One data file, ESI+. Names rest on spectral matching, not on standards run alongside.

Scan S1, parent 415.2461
81.070:23.3 [C6H9+] 83.086:35.1 [C6H11+]
93.070:13.2 95.086:13.9
98.984:52.5 [H4O4P+] 101.096:46.7 [C6H13O+]
107.086:15.7 121.102:13.0
125.000:22.6 [C2H6O4P+] 143.011:90.6 [C2H8O5P+]
197.058:17.0 [C6H14O5P+] 199.073:100.0 [C6H16O5P+]
243.100:91.2 [C8H20O6P+ (loss of C10H20O2)] 297.147:49.7 [C12H26O6P+ (loss of C6H14O2)]
299.163:29.3 [C12H28O6P+ (loss of C6H12O2)] 315.157:14.9 [C12H28O7P+ (loss of C6H12O)]
343.189:14.8 [C14H32O7P+ (loss of C4H8O)] 397.241:15.6
Interpretation: [M+H]+ of C18H39O8P; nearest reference CCCCOCCOP(=O)(OCCOCCCC)OCCOCCC(C)O, or a close isomer. RT = 9.0 min

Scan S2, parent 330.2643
81.070:16.9 [C6H9+] 88.076:100.0 [C4H10NO+]
95.086:18.0 [C7H11+] 99.044:36.0 [C5H7O2+]
106.086:99.1 [C4H12NO2+] 109.101:14.4 [C8H13+]
119.086:8.4 [C9H11+] 120.966:46.2
123.117:9.0 [C9H15+] 133.101:9.6 [C10H13+ (loss of C8H23NO4)]
189.164:11.7 205.060:18.7
221.118:8.6 245.154:8.9
263.165:10.6 289.153:12.1
312.254:10.2 [C18H34NO3+ (loss of H2O)] 330.266:46.9 [C18H36NO4+ (precursor)]
Interpretation: The ion is C18H36NO4+. RT = 9.0 min

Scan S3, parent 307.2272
81.070:52.1 [C6H9+] 93.070:34.1 [C7H9+]
95.086:58.8 [C7H11+] 105.070:40.6 [C8H9+]
107.086:41.1 [C8H11+] 109.101:43.9 [C8H13+ (loss of C11H18O3)]
115.112:100.0 [C7H15O+ (loss of C12H16O2)] 117.091:70.6 [C6H13O2+ (loss of C13H18O)]
119.086:36.2 [C9H11+ (loss of C10H20O3)] 121.101:38.2 [C9H13+ (loss of C10H18O3)]
131.086:34.5 [C10H11+ (loss of C9H20O3)] 133.101:38.7 [C10H13+ (loss of C9H18O3)]
145.101:38.6 [C11H13+ (loss of C8H18O3)] 147.117:33.8 [C11H15+ (loss of C8H16O3)]
159.117:36.1 [C12H15+ (loss of C7H16O3)] 173.154:80.5 [C10H21O2+ (loss of C9H10O)]
275.201:72.5 [C18H27O2+ (loss of CH4O)] 289.180:32.0
Interpretation: The ion is C19H31O3+. RT = 9.0 min

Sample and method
Source given for the study: environmental samples
Mass spectrometer: Q Exactive
Material: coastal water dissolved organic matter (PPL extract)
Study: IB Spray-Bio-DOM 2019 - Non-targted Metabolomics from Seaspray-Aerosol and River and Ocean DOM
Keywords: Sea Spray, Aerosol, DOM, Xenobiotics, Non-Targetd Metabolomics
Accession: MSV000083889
